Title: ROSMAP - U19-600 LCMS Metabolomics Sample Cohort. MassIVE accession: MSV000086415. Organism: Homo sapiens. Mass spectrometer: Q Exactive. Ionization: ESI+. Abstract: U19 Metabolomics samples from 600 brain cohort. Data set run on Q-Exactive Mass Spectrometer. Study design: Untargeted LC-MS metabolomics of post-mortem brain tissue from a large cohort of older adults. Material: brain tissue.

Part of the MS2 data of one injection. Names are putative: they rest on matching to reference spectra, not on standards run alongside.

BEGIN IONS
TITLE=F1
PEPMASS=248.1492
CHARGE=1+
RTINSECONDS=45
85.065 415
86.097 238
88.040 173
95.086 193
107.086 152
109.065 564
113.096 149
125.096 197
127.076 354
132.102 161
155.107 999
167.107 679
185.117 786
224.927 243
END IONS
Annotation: The ion is C11H22NO5+.
Assigned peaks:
- m/z 185.117 C10H17O3+ (CH5NO2 lost)
- m/z 167.107 C10H15O2+ (CH7NO3 lost)
- m/z 155.107 C9H15O2+ (C2H7NO3 lost)
- m/z 127.076 C7H11O2+ (C4H11NO3 lost)
- m/z 125.096 C8H13O+ (C3H9NO4 lost)
- m/z 113.096 C7H13O+ (C4H9NO4 lost)
- m/z 109.065 C7H9O+ (C4H13NO4 lost)
- m/z 107.086 C8H11+ (C3H11NO5 lost)
- m/z 95.086 C7H11+ (C4H11NO5 lost)
- m/z 85.065 C5H9O+ (C6H13NO4 lost)

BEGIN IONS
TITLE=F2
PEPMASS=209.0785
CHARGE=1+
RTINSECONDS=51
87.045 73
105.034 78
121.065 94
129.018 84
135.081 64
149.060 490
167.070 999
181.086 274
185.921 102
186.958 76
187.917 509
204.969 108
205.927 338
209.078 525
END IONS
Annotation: C9H14NaO4+; most likely C9H14O4 as [M+Na]+. No structure assigned. Another ion of the same compound would help confirm this.
Assigned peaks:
- m/z 209.078 C9H14NaO4+ precursor
- m/z 167.070 C9H11O3+ (H3NaO lost)
- m/z 149.060 C9H9O2+ (H5NaO2 lost)
- m/z 135.081 C9H11O+ (H3NaO3 lost)
- m/z 129.018 C5H5O4+ (C4H9Na lost)
- m/z 121.065 C8H9O+ (CH5NaO3 lost)
- m/z 105.034 C7H5O+ (C2H9NaO3 lost)
- m/z 87.045 C4H7O2+ (C5H7NaO2 lost)

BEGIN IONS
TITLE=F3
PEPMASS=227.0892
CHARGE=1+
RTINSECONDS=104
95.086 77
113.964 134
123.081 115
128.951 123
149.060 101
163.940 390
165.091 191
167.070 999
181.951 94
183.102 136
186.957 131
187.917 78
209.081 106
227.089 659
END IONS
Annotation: C9H16NaO5+; most likely C9H16O5 as [M+Na]+. No structure assigned. Another ion of the same compound would help confirm this.
Assigned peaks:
- m/z 227.089 C9H16NaO5+ precursor
- m/z 167.070 C9H11O3+ (H5NaO2 lost)
- m/z 149.060 C9H9O2+ (H7NaO3 lost)
- m/z 123.081 C8H11O+ (CH5NaO4 lost)
- m/z 95.086 C7H11+ (C2H5NaO5 lost)

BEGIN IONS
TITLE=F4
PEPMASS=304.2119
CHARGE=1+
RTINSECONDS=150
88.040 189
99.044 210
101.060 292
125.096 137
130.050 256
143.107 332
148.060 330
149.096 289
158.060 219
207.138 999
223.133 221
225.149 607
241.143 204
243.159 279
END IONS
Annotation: Best ion formula, uncertain: C15H30NO5+.
Assigned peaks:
- m/z 243.159 C13H23O4+ (C2H7NO lost)
- m/z 241.143 C13H21O4+ (C2H9NO lost)
- m/z 225.149 C13H21O3+ (C2H9NO2 lost)
- m/z 223.133 C13H19O3+ (C2H11NO2 lost)
- m/z 207.138 C13H19O2+ (C2H11NO3 lost)
- m/z 149.096 C10H13O+ (C5H17NO4 lost)
- m/z 143.107 C8H15O2+ (C7H15NO3 lost)
- m/z 125.096 C8H13O+ (C7H17NO4 lost)
- m/z 101.060 C5H9O2+
- m/z 99.044 C5H7O2+

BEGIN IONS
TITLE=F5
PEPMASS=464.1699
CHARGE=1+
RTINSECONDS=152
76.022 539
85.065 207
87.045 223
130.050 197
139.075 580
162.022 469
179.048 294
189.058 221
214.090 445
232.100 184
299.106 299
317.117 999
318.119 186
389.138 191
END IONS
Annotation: C18H30N3O9S+; most likely C18H29N3O9S as [M+H]+. No structure assigned. Class: Carboxylic acids and derivatives.
Assigned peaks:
- m/z 389.138 C16H25N2O7S+ (C2H5NO2 lost)
- m/z 317.117 C13H21N2O5S+ (C5H9NO4 lost)
- m/z 299.106 C13H19N2O4S+ (C5H11NO5 lost)
- m/z 232.100 C10H18NO3S+
- m/z 214.090 C10H16NO2S+
- m/z 189.058 C8H13O3S+
- m/z 179.048 C5H11N2O3S+
- m/z 162.022 C5H8NO3S+
- m/z 139.075 C8H11O2+
- m/z 130.050 C5H8NO3+
- m/z 87.045 C4H7O2+
- m/z 85.065 C5H9O+
- m/z 76.022 C2H6NS+

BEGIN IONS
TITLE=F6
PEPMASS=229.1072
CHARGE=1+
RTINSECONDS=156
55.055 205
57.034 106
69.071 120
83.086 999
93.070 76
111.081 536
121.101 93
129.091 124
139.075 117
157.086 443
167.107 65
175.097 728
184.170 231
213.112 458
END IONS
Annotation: The ion is C11H17O5+.
Assigned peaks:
- m/z 175.097 C8H15O4+ (C3H2O lost)
- m/z 167.107 C10H15O2+ (CH2O3 lost)
- m/z 157.086 C8H13O3+ (C3H4O2 lost)
- m/z 139.075 C8H11O2+ (C3H6O3 lost)
- m/z 129.091 C7H13O2+ (C4H4O3 lost)
- m/z 121.101 C9H13+ (C2H4O5 lost)
- m/z 111.081 C7H11O+ (C4H6O4 lost)
- m/z 93.070 C7H9+ (C4H8O5 lost)
- m/z 83.086 C6H11+ (C5H6O5 lost)
- m/z 69.071 C5H9+ (C6H8O5 lost)
- m/z 57.034 C3H5O+ (C8H12O4 lost)
- m/z 55.055 C4H7+ (C7H10O5 lost)

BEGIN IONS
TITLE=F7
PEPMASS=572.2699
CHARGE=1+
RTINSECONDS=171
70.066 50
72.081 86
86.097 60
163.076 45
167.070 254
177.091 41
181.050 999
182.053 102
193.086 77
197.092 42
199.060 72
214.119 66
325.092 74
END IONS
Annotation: C27H42NO12+; most likely C27H38O12 as [M+NH4]+. No structure assigned.
Assigned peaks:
- m/z 325.092 C15H17O8+
- m/z 199.060 C9H11O5+
- m/z 193.086 C11H13O3+
- m/z 181.050 C9H9O4+
- m/z 177.091 C11H13O2+
- m/z 167.070 C9H11O3+
- m/z 163.076 C10H11O2+

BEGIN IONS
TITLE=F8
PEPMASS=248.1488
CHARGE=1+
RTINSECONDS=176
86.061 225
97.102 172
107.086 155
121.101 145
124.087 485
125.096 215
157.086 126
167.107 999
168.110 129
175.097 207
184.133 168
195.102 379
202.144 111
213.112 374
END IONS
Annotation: The ion is C11H22NO5+.
Assigned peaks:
- m/z 213.112 C11H17O4+ (H2O + NH3 lost)
- m/z 202.144 C10H20NO3+ (CH2O2 lost)
- m/z 195.102 C11H15O3+ (2 H2O + NH3 lost)
- m/z 184.133 C10H18NO2+ (CH2O2 + H2O lost)
- m/z 175.097 C8H15O4+ (C3H7NO lost)
- m/z 167.107 C10H15O2+ (CH7NO3 lost)
- m/z 157.086 C8H13O3+ (C3H9NO2 lost)
- m/z 125.096 C8H13O+ (C3H9NO4 lost)
- m/z 121.101 C9H13+ (C2H9NO5 lost)
- m/z 107.086 C8H11+ (C3H11NO5 lost)
- m/z 97.102 C7H13+ (C4H9NO5 lost)

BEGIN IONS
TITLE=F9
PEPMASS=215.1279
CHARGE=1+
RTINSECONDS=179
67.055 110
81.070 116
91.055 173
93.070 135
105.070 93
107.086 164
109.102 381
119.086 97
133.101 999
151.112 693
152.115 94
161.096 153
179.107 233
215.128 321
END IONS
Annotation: The ion is C11H19O4+.
Assigned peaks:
- m/z 215.128 C11H19O4+ precursor
- m/z 179.107 C11H15O2+ (2 H2O lost)
- m/z 161.096 C11H13O+ (3 H2O lost)
- m/z 151.112 C10H15O+ (CH2O2 + H2O lost)
- m/z 133.101 C10H13+ (CH6O4 lost)
- m/z 119.086 C9H11+ (C2H8O4 lost)
- m/z 109.102 C8H13+ (C3H6O4 lost)
- m/z 107.086 C8H11+ (C3H8O4 lost)
- m/z 105.070 C8H9+ (C3H10O4 lost)
- m/z 93.070 C7H9+ (C4H10O4 lost)
- m/z 91.055 C7H7+ (C4H12O4 lost)
- m/z 81.070 C6H9+ (C5H10O4 lost)
- m/z 67.055 C5H7+ (C6H12O4 lost)

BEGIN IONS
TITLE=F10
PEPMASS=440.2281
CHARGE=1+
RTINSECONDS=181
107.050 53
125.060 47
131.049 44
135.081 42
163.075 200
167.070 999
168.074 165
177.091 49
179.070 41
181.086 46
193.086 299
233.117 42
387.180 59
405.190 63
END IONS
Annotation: C22H34NO8+; most likely C22H30O8 as [M+NH4]+. No structure assigned.
Possible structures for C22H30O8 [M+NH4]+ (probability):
- 5,5'-Dimethoxysecoisolariciresinol, COc1cc(CC(CO)C(CO)Cc2cc(OC)c(O)c(OC)c2)cc(OC)c1O 0.34
- COc1cc(CC(O)C(O)CC(O)CCc2cc(OC)c(O)c(OC)c2)ccc1O 0.05
- not listed 0.61
Assigned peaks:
- m/z 233.117 C14H17O3+
- m/z 193.086 C11H13O3+
- m/z 181.086 C10H13O3+
- m/z 179.070 C10H11O3+
- m/z 177.091 C11H13O2+
- m/z 167.070 C9H11O3+
- m/z 163.075 C10H11O2+
- m/z 135.081 C9H11O+
- m/z 131.049 C9H7O+
- m/z 125.060 C7H9O2+
- m/z 107.050 C7H7O+

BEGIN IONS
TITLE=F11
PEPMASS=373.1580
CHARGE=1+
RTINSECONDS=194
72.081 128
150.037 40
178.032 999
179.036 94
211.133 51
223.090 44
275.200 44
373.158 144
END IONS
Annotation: C20H24N2O3S, [M+H]+: Desacetyldiltiazem or an isomer (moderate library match). COc1ccc(C2Sc3ccccc3N(CCN(C)C)C(=O)C2O)cc1.
Assigned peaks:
- m/z 373.158 C20H25N2O3S+ precursor
- m/z 223.090 C11H15N2OS+ (C9H10O2 lost)
- m/z 178.032 C9H8NOS+ (C11H17NO2 lost)
- m/z 150.037 C8H8NS+

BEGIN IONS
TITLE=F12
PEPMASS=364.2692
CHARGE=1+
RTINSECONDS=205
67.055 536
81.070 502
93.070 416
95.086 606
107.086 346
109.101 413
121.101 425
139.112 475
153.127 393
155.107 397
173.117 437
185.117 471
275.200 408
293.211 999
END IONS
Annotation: C18H38NO6+; most likely C18H34O6 as [M+NH4]+. No structure assigned. Class: Fatty Acyls.
Assigned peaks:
- m/z 293.211 C18H29O3+ (H9NO3 lost)
- m/z 185.117 C10H17O3+ (C8H21NO3 lost)
- m/z 173.117 C9H17O3+ (C9H21NO3 lost)
- m/z 155.107 C9H15O2+
- m/z 153.127 C10H17O+
- m/z 139.112 C9H15O+
- m/z 121.101 C9H13+
- m/z 109.101 C8H13+
- m/z 107.086 C8H11+
- m/z 95.086 C7H11+
- m/z 93.070 C7H9+
- m/z 81.070 C6H9+
- m/z 67.055 C5H7+

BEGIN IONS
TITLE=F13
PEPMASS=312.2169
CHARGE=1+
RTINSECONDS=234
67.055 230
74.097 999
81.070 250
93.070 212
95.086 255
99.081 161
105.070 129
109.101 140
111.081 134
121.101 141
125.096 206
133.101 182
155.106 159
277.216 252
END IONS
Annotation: The ion is C17H30NO4+.
Assigned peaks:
- m/z 155.106 C9H15O2+ (C8H15NO2 lost)
- m/z 133.101 C10H13+ (C7H17NO4 lost)
- m/z 125.096 C8H13O+ (C9H17NO3 lost)
- m/z 121.101 C9H13+ (C8H17NO4 lost)
- m/z 111.081 C7H11O+
- m/z 109.101 C8H13+
- m/z 105.070 C8H9+
- m/z 99.081 C6H11O+
- m/z 95.086 C7H11+
- m/z 93.070 C7H9+
- m/z 81.070 C6H9+
- m/z 67.055 C5H7+

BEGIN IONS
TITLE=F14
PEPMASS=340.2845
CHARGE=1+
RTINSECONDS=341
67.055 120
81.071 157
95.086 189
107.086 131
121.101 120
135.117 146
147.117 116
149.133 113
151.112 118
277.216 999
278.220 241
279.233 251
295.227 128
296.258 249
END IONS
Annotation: The ion is C20H38NO3+.
Assigned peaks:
- m/z 296.258 C18H34NO2+ (C2H4O lost)
- m/z 295.227 C18H31O3+ (C2H7N lost)
- m/z 279.233 C18H31O2+ (C2H7NO lost)
- m/z 277.216 C18H29O2+ (C2H9NO lost)
- m/z 151.112 C10H15O+ (C10H23NO2 lost)
- m/z 149.133 C11H17+ (C9H21NO3 lost)
- m/z 147.117 C11H15+ (C9H23NO3 lost)
- m/z 135.117 C10H15+
- m/z 121.101 C9H13+
- m/z 107.086 C8H11+
- m/z 95.086 C7H11+
- m/z 81.071 C6H9+
- m/z 67.055 C5H7+

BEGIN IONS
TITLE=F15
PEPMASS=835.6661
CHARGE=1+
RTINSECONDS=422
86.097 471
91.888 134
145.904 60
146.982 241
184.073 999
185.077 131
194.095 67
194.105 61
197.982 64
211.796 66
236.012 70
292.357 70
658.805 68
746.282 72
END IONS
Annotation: The ion is C47H93N2NaO6P+. Class: Sphingolipids. Another ion of the same compound would help confirm this.
Assigned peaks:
- m/z 146.982 C2H5NaO4P+
- m/z 86.097 C5H12N+
